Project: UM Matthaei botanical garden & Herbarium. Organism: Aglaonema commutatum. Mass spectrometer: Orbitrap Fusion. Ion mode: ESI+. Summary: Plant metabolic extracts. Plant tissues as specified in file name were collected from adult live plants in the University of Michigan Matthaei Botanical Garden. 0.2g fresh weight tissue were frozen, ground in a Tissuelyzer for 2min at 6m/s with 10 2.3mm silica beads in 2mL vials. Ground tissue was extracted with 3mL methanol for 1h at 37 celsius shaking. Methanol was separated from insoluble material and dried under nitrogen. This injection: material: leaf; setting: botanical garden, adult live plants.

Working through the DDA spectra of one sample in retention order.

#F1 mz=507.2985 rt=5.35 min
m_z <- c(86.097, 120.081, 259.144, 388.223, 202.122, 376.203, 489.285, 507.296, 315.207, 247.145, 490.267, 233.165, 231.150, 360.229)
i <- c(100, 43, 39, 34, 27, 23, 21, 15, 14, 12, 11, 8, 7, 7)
Likely formula C29H38N4O4 ([M+H]+, ion C29H39N4O4+). Class: Carboxylic acids and derivatives.
Candidates, with the chance of each: CCC(C)C1NC(=O)C(NC(=O)C(N)Cc2ccccc2)C(C(C)C)Oc2ccc(cc2)C=CNC1=O as [M+H]+ (in silico): 6%; CC(C)CC1NC(=O)C(NC(=O)C(N)Cc2ccccc2)C(C(C)C)Oc2ccc(cc2)C(O)CNC1=O as [M+H-H2O]+: 4%; something else: 90%
Peaks: 86.097 = C5H12N+; 120.081 = C8H10N+; 202.122 = C13H16NO+; 231.150 = C14H19N2O+; 233.165 = C14H21N2O+; 247.145 = C14H19N2O2+; 259.144 = C15H19N2O2+; 315.207 = C19H27N2O2+; 360.229 = C20H30N3O3+; 376.203 = C23H26N3O2+; 388.223 = C21H30N3O4+; 489.285 = C29H37N4O3+; 507.296 = C29H39N4O4+ precursor

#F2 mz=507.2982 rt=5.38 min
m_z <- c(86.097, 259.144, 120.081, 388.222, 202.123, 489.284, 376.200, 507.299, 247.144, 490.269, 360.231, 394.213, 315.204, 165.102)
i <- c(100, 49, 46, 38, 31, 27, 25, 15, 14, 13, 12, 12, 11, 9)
Likely formula C29H38N4O4 ([M+H]+, ion C29H39N4O4+). Class: Carboxylic acids and derivatives.
Candidates, with the chance of each: CCC(C)C1NC(=O)C(NC(=O)C(N)Cc2ccccc2)C(C(C)C)Oc2ccc(cc2)C=CNC1=O as [M+H]+ (in silico): 6%; CC(C)CC1NC(=O)C(NC(=O)C(N)Cc2ccccc2)C(C(C)C)Oc2ccc(cc2)C(O)CNC1=O as [M+H-H2O]+: 4%; something else: 90%
Peaks: 86.097 = C5H12N+; 120.081 = C8H10N+; 165.102 = C9H13N2O+; 202.123 = C13H16NO+; 247.144 = C14H19N2O2+; 259.144 = C15H19N2O2+; 315.204 = C14H27N4O4+; 376.200 = C23H26N3O2+; 388.222 = C21H30N3O4+; 394.213 = C23H28N3O3+; 489.284 = C29H37N4O3+; 490.269 = C29H36N3O4+; 507.299 = C29H39N4O4+ precursor

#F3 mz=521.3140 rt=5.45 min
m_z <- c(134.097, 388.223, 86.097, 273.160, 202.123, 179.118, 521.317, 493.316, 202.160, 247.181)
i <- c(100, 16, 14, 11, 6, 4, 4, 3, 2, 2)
Level 3: related to the [M+H]+ ion of cyFLLY-dc, CC(C)CC1NC(=O)C(NC(=O)C(N)Cc2ccccc2)C(C(C)C)Oc2ccc(cc2)C=CNC1=O, with +CH2 (+14.0157 Da). So [M+H]+ of C30H40N4O4. The link is tentative.
Peaks: 86.097 = C5H12N+; 134.097 = C9H12N+; 179.118 = C10H15N2O+; 202.123 = C13H16NO+; 202.160 = C14H20N+; 247.181 = C15H23N2O+; 273.160 = C16H21N2O2+; 388.223 = C21H30N3O4+; 493.316 = C29H41N4O3+; 521.317 = C30H41N4O4+ precursor

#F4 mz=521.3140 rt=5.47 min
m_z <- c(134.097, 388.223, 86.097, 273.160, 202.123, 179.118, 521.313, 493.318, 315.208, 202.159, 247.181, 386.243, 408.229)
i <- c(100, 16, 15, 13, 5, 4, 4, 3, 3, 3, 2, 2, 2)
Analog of cyFLLY-dc (CC(C)CC1NC(=O)C(NC(=O)C(N)Cc2ccccc2)C(C(C)C)Oc2ccc(cc2)C=CNC1=O); mass difference +14.0157, +CH2. Likely C30H40N4O4, observed as [M+H]+. The scaffold is a hypothesis.
Peaks: 86.097 = C5H12N+; 134.097 = C9H12N+; 179.118 = C10H15N2O+; 202.123 = C13H16NO+; 202.159 = C14H20N+; 247.181 = C15H23N2O+; 273.160 = C16H21N2O2+; 315.208 = C19H27N2O2+; 386.243 = C22H32N3O3+; 388.223 = C21H30N3O4+; 408.229 = C24H30N3O3+; 493.318 = C29H41N4O3+; 521.313 = C30H41N4O4+ precursor

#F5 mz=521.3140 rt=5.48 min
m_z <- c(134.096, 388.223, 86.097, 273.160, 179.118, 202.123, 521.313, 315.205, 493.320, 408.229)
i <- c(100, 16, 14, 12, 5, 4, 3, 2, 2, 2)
Level 3: related to the [M+H]+ ion of cyFLLY-dc, CC(C)CC1NC(=O)C(NC(=O)C(N)Cc2ccccc2)C(C(C)C)Oc2ccc(cc2)C=CNC1=O, with +CH2 (+14.0157 Da). That gives C30H40N4O4 ([M+H]+). The link is tentative.
Peaks: 86.097 = C5H12N+; 134.096 = C9H12N+; 179.118 = C10H15N2O+; 202.123 = C13H16NO+; 273.160 = C16H21N2O2+; 315.205 = C19H27N2O2+; 388.223 = C21H30N3O4+; 408.229 = C24H30N3O3+; 493.320 = C29H41N4O3+; 521.313 = C30H41N4O4+ precursor

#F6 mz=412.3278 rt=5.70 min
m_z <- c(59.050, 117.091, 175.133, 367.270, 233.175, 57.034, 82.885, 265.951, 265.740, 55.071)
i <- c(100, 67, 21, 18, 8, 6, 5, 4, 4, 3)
Likely formula C20H42O7 ([M+NH4]+, ion C20H46NO7+). Class: Organooxygen compounds.
Candidates for C20H42O7 [M+NH4]+, with the chance of each: CCOC(C)COC(C)COC(C)COC(C)COC(C)COC(C)CO: 24%; CCOCC(C)OCC(C)OCC(C)OCC(C)OCC(C)OCC(C)O: 20%; something else: 56%
Peaks: 57.034 = C3H5O+; 59.050 = C3H7O+; 117.091 = C6H13O2+; 175.133 = C9H19O3+; 367.270 = C18H39O7+

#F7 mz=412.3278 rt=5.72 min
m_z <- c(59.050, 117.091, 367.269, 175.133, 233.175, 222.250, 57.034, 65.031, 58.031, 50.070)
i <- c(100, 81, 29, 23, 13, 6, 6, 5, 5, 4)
Likely formula C20H42O7 ([M+NH4]+, ion C20H46NO7+). Class: Organooxygen compounds.
Candidates for C20H42O7 [M+NH4]+, with the chance of each: CCOC(C)COC(C)COC(C)COC(C)COC(C)COC(C)CO: 24%; CCOCC(C)OCC(C)OCC(C)OCC(C)OCC(C)OCC(C)O: 20%; something else: 56%
Peaks: 57.034 = C3H5O+; 59.050 = C3H7O+; 117.091 = C6H13O2+; 175.133 = C9H19O3+; 367.269 = C18H39O7+

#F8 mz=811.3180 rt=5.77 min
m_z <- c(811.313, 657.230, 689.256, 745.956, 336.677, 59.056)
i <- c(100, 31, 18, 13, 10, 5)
Likely formula C41H48N4O12 ([M+Na]+, ion C41H48N4NaO12+). Class: Tetrapyrroles and derivatives. Another ion of the same compound would help confirm this.

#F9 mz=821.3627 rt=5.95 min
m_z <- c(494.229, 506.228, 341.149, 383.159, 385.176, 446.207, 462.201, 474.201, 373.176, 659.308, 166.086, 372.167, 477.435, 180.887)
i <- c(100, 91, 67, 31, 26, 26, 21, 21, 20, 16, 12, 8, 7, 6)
Likely formula C42H52N4O13 ([M+H]+, ion C42H53N4O13+). Class: Tetrapyrroles and derivatives.
Candidates for C42H52N4O13 [M+H]+, with the chance of each: C=CC1=C(C)C(CC2=NC(=C3c4[nH]c(Cc5[nH]c(C=O)c(C)c5CCOC5OC(CO)C(O)C(O)C5O)c(C)c4C(=O)C3C(=O)OC)C(CCC(=O)OC)C2C)NC1=O (in silico): 11%; something else: 89%
Peaks: 166.086 = C9H12NO2+; 341.149 = C19H21N2O4+; 372.167 = C17H26NO8+; 373.176 = C20H25N2O5+; 383.159 = C21H23N2O5+; 385.176 = C21H25N2O5+; 446.207 = C26H28N3O4+; 462.201 = C26H28N3O5+; 474.201 = C27H28N3O5+; 494.229 = C27H32N3O6+; 506.228 = C28H32N3O6+; 659.308 = C36H43N4O8+

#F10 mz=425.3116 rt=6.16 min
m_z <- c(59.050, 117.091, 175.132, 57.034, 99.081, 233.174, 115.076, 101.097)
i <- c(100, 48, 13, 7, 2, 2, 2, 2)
C21H44O8, seen as [M+H]+. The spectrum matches PPG (7), CC(O)COC(C)COC(C)COC(C)COC(C)COC(C)COC(C)CO (MSI level 2). Isomers are not excluded. Belongs to Organic oxygen compounds > Organooxygen compounds.
Peaks: 57.034 = C3H5O+; 59.050 = C3H7O+; 99.081 = C6H11O+; 115.076 = C6H11O2+; 117.091 = C6H13O2+; 175.132 = C9H19O3+; 233.174 = C12H25O4+

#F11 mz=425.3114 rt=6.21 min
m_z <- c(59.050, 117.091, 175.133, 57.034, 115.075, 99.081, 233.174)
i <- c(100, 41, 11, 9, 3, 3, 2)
Neutral formula C21H44O8 ([M+H]+); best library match PPG (7), SMILES CC(O)COC(C)COC(C)COC(C)COC(C)COC(C)COC(C)CO. No standard was run, so an isomer is possible. Belongs to Organic oxygen compounds / Organooxygen compounds.
Peaks: 57.034 = C3H5O+; 59.050 = C3H7O+; 99.081 = C6H11O+; 115.075 = C6H11O2+; 117.091 = C6H13O2+; 175.133 = C9H19O3+; 233.174 = C12H25O4+

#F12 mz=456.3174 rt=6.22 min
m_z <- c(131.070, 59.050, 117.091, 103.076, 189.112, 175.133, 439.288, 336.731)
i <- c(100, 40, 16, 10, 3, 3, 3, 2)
Likely formula C21H42O9 ([M+NH4]+, ion C21H46NO9+). Class: Organooxygen compounds.
Candidates for C21H42O9 [M+NH4]+, with the chance of each: CC(O)COC(C)COC(C)COC(C)COC(C)COC(C)COC(C)C(=O)O (in silico): 15%; CC(O)COC(C)COC(C)COC(C)COC(C)COC(C)COCCC(=O)O: 5%; something else: 80%
Peaks: 59.050 = C3H7O+; 103.076 = C5H11O2+; 117.091 = C6H13O2+; 131.070 = C6H11O3+

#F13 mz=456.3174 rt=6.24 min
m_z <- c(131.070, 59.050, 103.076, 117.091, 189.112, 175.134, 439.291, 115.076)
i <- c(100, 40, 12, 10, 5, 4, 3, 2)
Likely formula C21H42O9 ([M+NH4]+, ion C21H46NO9+). Class: Organooxygen compounds.
Candidates for C21H42O9 [M+NH4]+, with the chance of each: CC(O)COC(C)COC(C)COC(C)COC(C)COC(C)COC(C)C(=O)O (in silico): 15%; CC(O)COC(C)COC(C)COC(C)COC(C)COC(C)COCCC(=O)O: 5%; something else: 80%
Peaks: 59.050 = C3H7O+; 103.076 = C5H11O2+; 117.091 = C6H13O2+; 131.070 = C6H11O3+; 189.112 = C9H17O4+

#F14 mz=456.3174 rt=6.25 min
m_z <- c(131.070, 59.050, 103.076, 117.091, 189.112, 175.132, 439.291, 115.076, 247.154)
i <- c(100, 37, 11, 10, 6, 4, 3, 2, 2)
Likely formula C21H42O9 ([M+NH4]+, ion C21H46NO9+). Class: Organooxygen compounds.
Candidates for C21H42O9 [M+NH4]+, with the chance of each: CC(O)COC(C)COC(C)COC(C)COC(C)COC(C)COC(C)C(=O)O (in silico): 15%; CC(O)COC(C)COC(C)COC(C)COC(C)COC(C)COCCC(=O)O: 5%; something else: 80%
Peaks: 59.050 = C3H7O+; 103.076 = C5H11O2+; 117.091 = C6H13O2+; 131.070 = C6H11O3+; 189.112 = C9H17O4+

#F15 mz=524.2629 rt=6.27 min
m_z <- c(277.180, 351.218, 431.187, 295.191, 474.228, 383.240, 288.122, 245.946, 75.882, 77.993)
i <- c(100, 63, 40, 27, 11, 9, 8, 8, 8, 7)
Ion formula C23H43NO10P+; adduct and structure open. Another ion of the same compound would help confirm this.
Peaks: 277.180 = C17H25O3+; 295.191 = C17H27O4+; 351.218 = C20H31O5+

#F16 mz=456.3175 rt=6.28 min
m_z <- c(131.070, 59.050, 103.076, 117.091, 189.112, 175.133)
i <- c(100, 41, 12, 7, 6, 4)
Likely formula C21H42O9 ([M+NH4]+, ion C21H46NO9+). Class: Organooxygen compounds.
Candidates for C21H42O9 [M+NH4]+, with the chance of each: CC(O)COC(C)COC(C)COC(C)COC(C)COC(C)COC(C)C(=O)O (in silico): 15%; CC(O)COC(C)COC(C)COC(C)COC(C)COC(C)COCCC(=O)O: 5%; something else: 80%
Peaks: 59.050 = C3H7O+; 103.076 = C5H11O2+; 117.091 = C6H13O2+; 131.070 = C6H11O3+; 189.112 = C9H17O4+

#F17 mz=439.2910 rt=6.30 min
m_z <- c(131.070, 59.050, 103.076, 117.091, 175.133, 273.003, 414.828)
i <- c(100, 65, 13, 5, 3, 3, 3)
Likely formula C21H42O9 ([M+H]+, ion C21H43O9+). Class: Organooxygen compounds.
Candidates for C21H42O9 [M+H]+, with the chance of each: CC(O)COC(C)COC(C)COC(C)COC(C)COC(C)COC(C)C(=O)O (in silico): 17%; CC(O)COC(C)COC(C)COC(C)COC(C)COC(C)COCCC(=O)O: 8%; something else: 75%
Peaks: 59.050 = C3H7O+; 103.076 = C5H11O2+; 117.091 = C6H13O2+; 131.070 = C6H11O3+

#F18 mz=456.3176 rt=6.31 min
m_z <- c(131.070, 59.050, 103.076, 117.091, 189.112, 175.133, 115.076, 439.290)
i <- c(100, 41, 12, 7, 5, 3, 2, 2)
Likely formula C21H42O9 ([M+NH4]+, ion C21H46NO9+). Class: Organooxygen compounds.
Candidates for C21H42O9 [M+NH4]+, with the chance of each: CC(O)COC(C)COC(C)COC(C)COC(C)COC(C)COC(C)C(=O)O (in silico): 15%; CC(O)COC(C)COC(C)COC(C)COC(C)COC(C)COCCC(=O)O: 5%; something else: 80%
Peaks: 59.050 = C3H7O+; 103.076 = C5H11O2+; 117.091 = C6H13O2+; 131.070 = C6H11O3+; 189.112 = C9H17O4+

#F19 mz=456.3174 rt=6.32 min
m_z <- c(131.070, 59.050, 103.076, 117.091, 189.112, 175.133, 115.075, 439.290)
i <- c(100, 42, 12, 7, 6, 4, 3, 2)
Likely formula C21H42O9 ([M+NH4]+, ion C21H46NO9+). Class: Organooxygen compounds.
Candidates for C21H42O9 [M+NH4]+, with the chance of each: CC(O)COC(C)COC(C)COC(C)COC(C)COC(C)COC(C)C(=O)O (in silico): 15%; CC(O)COC(C)COC(C)COC(C)COC(C)COC(C)COCCC(=O)O: 5%; something else: 80%
Peaks: 59.050 = C3H7O+; 103.076 = C5H11O2+; 117.091 = C6H13O2+; 131.070 = C6H11O3+; 189.112 = C9H17O4+

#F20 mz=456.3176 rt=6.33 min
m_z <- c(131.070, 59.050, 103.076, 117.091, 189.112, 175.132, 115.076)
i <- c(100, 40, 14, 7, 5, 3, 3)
Likely formula C21H42O9 ([M+NH4]+, ion C21H46NO9+). Class: Organooxygen compounds.
Candidates for C21H42O9 [M+NH4]+, with the chance of each: CC(O)COC(C)COC(C)COC(C)COC(C)COC(C)COC(C)C(=O)O (in silico): 15%; CC(O)COC(C)COC(C)COC(C)COC(C)COC(C)COCCC(=O)O: 5%; something else: 80%
Peaks: 59.050 = C3H7O+; 103.076 = C5H11O2+; 117.091 = C6H13O2+; 131.070 = C6H11O3+; 189.112 = C9H17O4+

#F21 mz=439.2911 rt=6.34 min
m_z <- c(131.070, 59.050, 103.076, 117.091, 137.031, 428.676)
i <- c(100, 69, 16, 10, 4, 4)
Likely formula C21H42O9 ([M+H]+, ion C21H43O9+). Class: Organooxygen compounds.
Candidates for C21H42O9 [M+H]+, with the chance of each: CC(O)COC(C)COC(C)COC(C)COC(C)COC(C)COC(C)C(=O)O (in silico): 17%; CC(O)COC(C)COC(C)COC(C)COC(C)COC(C)COCCC(=O)O: 8%; something else: 75%
Peaks: 59.050 = C3H7O+; 103.076 = C5H11O2+; 117.091 = C6H13O2+; 131.070 = C6H11O3+

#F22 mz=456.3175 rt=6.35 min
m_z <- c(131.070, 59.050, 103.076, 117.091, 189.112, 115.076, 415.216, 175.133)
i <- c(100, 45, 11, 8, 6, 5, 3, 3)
Likely formula C21H42O9 ([M+NH4]+, ion C21H46NO9+). Class: Organooxygen compounds.
Candidates for C21H42O9 [M+NH4]+, with the chance of each: CC(O)COC(C)COC(C)COC(C)COC(C)COC(C)COC(C)C(=O)O (in silico): 15%; CC(O)COC(C)COC(C)COC(C)COC(C)COC(C)COCCC(=O)O: 5%; something else: 80%
Peaks: 59.050 = C3H7O+; 103.076 = C5H11O2+; 115.076 = C6H11O2+; 117.091 = C6H13O2+; 131.070 = C6H11O3+; 189.112 = C9H17O4+

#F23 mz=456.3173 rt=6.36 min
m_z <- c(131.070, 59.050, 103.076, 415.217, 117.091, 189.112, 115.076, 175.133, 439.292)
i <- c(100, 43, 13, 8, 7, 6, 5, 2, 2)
Likely formula C21H42O9 ([M+NH4]+, ion C21H46NO9+). Class: Organooxygen compounds.
Candidates for C21H42O9 [M+NH4]+, with the chance of each: CC(O)COC(C)COC(C)COC(C)COC(C)COC(C)COC(C)C(=O)O (in silico): 15%; CC(O)COC(C)COC(C)COC(C)COC(C)COC(C)COCCC(=O)O: 5%; something else: 80%
Peaks: 59.050 = C3H7O+; 103.076 = C5H11O2+; 115.076 = C6H11O2+; 117.091 = C6H13O2+; 131.070 = C6H11O3+; 189.112 = C9H17O4+

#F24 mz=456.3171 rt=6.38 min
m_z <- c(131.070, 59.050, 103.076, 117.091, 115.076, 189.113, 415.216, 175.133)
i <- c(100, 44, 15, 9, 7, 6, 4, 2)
Likely formula C21H42O9 ([M+NH4]+, ion C21H46NO9+). Class: Organooxygen compounds.
Candidates for C21H42O9 [M+NH4]+, with the chance of each: CC(O)COC(C)COC(C)COC(C)COC(C)COC(C)COC(C)C(=O)O (in silico): 15%; CC(O)COC(C)COC(C)COC(C)COC(C)COC(C)COCCC(=O)O: 5%; something else: 80%
Peaks: 59.050 = C3H7O+; 103.076 = C5H11O2+; 115.076 = C6H11O2+; 117.091 = C6H13O2+; 131.070 = C6H11O3+; 189.113 = C9H17O4+

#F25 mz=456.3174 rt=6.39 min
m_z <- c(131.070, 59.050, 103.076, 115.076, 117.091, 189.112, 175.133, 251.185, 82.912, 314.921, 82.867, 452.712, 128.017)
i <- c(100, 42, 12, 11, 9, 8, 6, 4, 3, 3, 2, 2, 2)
Likely formula C21H42O9 ([M+NH4]+, ion C21H46NO9+). Class: Organooxygen compounds.
Candidates for C21H42O9 [M+NH4]+, with the chance of each: CC(O)COC(C)COC(C)COC(C)COC(C)COC(C)COC(C)C(=O)O (in silico): 15%; CC(O)COC(C)COC(C)COC(C)COC(C)COC(C)COCCC(=O)O: 5%; something else: 80%
Peaks: 59.050 = C3H7O+; 103.076 = C5H11O2+; 115.076 = C6H11O2+; 117.091 = C6H13O2+; 131.070 = C6H11O3+; 175.133 = C9H19O3+; 189.112 = C9H17O4+

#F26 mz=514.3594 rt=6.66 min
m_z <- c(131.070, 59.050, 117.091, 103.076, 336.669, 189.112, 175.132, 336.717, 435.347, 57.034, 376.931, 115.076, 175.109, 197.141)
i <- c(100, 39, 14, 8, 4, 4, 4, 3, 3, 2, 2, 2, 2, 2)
Likely formula C24H48O10 ([M+NH4]+, ion C24H52NO10+).
Candidates for C24H48O10 [M+NH4]+, with the chance of each: CC(O)COC(C)COC(C)COC(C)COC(C)COC(C)COC(C)COC(C)C(=O)O (in silico): 16%; CC(O)COC(C)COC(C)COC(C)C(=O)OC(C)COC(C)COC(C)COC(C)CO: 8%; CC(O)COC(C)COC(C)COC(C)COC(C)COC(C)COC(C)COCCC(=O)O: 4%; something else: 72%
Peaks: 59.050 = C3H7O+; 103.076 = C5H11O2+; 117.091 = C6H13O2+; 131.070 = C6H11O3+; 189.112 = C9H17O4+

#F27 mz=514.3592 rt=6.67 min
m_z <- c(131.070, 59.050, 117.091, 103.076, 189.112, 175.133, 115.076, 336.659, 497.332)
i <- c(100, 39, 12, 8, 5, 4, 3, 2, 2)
Likely formula C24H48O10 ([M+NH4]+, ion C24H52NO10+).
Candidates for C24H48O10 [M+NH4]+, with the chance of each: CC(O)COC(C)COC(C)COC(C)COC(C)COC(C)COC(C)COC(C)C(=O)O (in silico): 16%; CC(O)COC(C)COC(C)COC(C)C(=O)OC(C)COC(C)COC(C)COC(C)CO: 8%; CC(O)COC(C)COC(C)COC(C)COC(C)COC(C)COC(C)COCCC(=O)O: 4%; something else: 72%
Peaks: 59.050 = C3H7O+; 103.076 = C5H11O2+; 117.091 = C6H13O2+; 131.070 = C6H11O3+; 189.112 = C9H17O4+

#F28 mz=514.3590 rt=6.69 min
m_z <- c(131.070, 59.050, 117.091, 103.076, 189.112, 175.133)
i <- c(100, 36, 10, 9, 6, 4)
Likely formula C24H48O10 ([M+NH4]+, ion C24H52NO10+).
Candidates for C24H48O10 [M+NH4]+, with the chance of each: CC(O)COC(C)COC(C)COC(C)COC(C)COC(C)COC(C)COC(C)C(=O)O (in silico): 16%; CC(O)COC(C)COC(C)COC(C)C(=O)OC(C)COC(C)COC(C)COC(C)CO: 8%; CC(O)COC(C)COC(C)COC(C)COC(C)COC(C)COC(C)COCCC(=O)O: 4%; something else: 72%
Peaks: 59.050 = C3H7O+; 103.076 = C5H11O2+; 117.091 = C6H13O2+; 131.070 = C6H11O3+; 189.112 = C9H17O4+

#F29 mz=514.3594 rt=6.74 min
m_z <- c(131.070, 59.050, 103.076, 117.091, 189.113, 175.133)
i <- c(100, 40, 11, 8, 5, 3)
Likely formula C24H48O10 ([M+NH4]+, ion C24H52NO10+).
Candidates for C24H48O10 [M+NH4]+, with the chance of each: CC(O)COC(C)COC(C)COC(C)COC(C)COC(C)COC(C)COC(C)C(=O)O (in silico): 16%; CC(O)COC(C)COC(C)COC(C)C(=O)OC(C)COC(C)COC(C)COC(C)CO: 8%; CC(O)COC(C)COC(C)COC(C)COC(C)COC(C)COC(C)COCCC(=O)O: 4%; something else: 72%
Peaks: 59.050 = C3H7O+; 103.076 = C5H11O2+; 117.091 = C6H13O2+; 131.070 = C6H11O3+; 189.113 = C9H17O4+

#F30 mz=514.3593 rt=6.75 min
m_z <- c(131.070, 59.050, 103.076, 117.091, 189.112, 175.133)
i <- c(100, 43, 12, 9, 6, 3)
Likely formula C24H48O10 ([M+NH4]+, ion C24H52NO10+).
Candidates for C24H48O10 [M+NH4]+, with the chance of each: CC(O)COC(C)COC(C)COC(C)COC(C)COC(C)COC(C)COC(C)C(=O)O (in silico): 16%; CC(O)COC(C)COC(C)COC(C)C(=O)OC(C)COC(C)COC(C)COC(C)CO: 8%; CC(O)COC(C)COC(C)COC(C)COC(C)COC(C)COC(C)COCCC(=O)O: 4%; something else: 72%
Peaks: 59.050 = C3H7O+; 103.076 = C5H11O2+; 117.091 = C6H13O2+; 131.070 = C6H11O3+; 189.112 = C9H17O4+

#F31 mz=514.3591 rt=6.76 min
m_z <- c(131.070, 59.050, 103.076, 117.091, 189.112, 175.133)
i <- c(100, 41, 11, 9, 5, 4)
Likely formula C24H48O10 ([M+NH4]+, ion C24H52NO10+).
Candidates for C24H48O10 [M+NH4]+, with the chance of each: CC(O)COC(C)COC(C)COC(C)COC(C)COC(C)COC(C)COC(C)C(=O)O (in silico): 16%; CC(O)COC(C)COC(C)COC(C)C(=O)OC(C)COC(C)COC(C)COC(C)CO: 8%; CC(O)COC(C)COC(C)COC(C)COC(C)COC(C)COC(C)COCCC(=O)O: 4%; something else: 72%
Peaks: 59.050 = C3H7O+; 103.076 = C5H11O2+; 117.091 = C6H13O2+; 131.070 = C6H11O3+; 175.133 = C9H19O3+; 189.112 = C9H17O4+

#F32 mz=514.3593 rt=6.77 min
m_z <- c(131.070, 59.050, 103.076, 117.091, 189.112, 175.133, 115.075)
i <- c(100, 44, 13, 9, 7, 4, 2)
Likely formula C24H48O10 ([M+NH4]+, ion C24H52NO10+).
Candidates for C24H48O10 [M+NH4]+, with the chance of each: CC(O)COC(C)COC(C)COC(C)COC(C)COC(C)COC(C)COC(C)C(=O)O (in silico): 16%; CC(O)COC(C)COC(C)COC(C)C(=O)OC(C)COC(C)COC(C)COC(C)CO: 8%; CC(O)COC(C)COC(C)COC(C)COC(C)COC(C)COC(C)COCCC(=O)O: 4%; something else: 72%
Peaks: 59.050 = C3H7O+; 103.076 = C5H11O2+; 117.091 = C6H13O2+; 131.070 = C6H11O3+; 189.112 = C9H17O4+

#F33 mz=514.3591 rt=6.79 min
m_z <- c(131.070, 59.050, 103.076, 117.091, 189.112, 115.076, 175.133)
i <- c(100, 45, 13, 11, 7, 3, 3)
Likely formula C24H48O10 ([M+NH4]+, ion C24H52NO10+).
Candidates for C24H48O10 [M+NH4]+, with the chance of each: CC(O)COC(C)COC(C)COC(C)COC(C)COC(C)COC(C)COC(C)C(=O)O (in silico): 16%; CC(O)COC(C)COC(C)COC(C)C(=O)OC(C)COC(C)COC(C)COC(C)CO: 8%; CC(O)COC(C)COC(C)COC(C)COC(C)COC(C)COC(C)COCCC(=O)O: 4%; something else: 72%
Peaks: 59.050 = C3H7O+; 103.076 = C5H11O2+; 117.091 = C6H13O2+; 131.070 = C6H11O3+; 189.112 = C9H17O4+
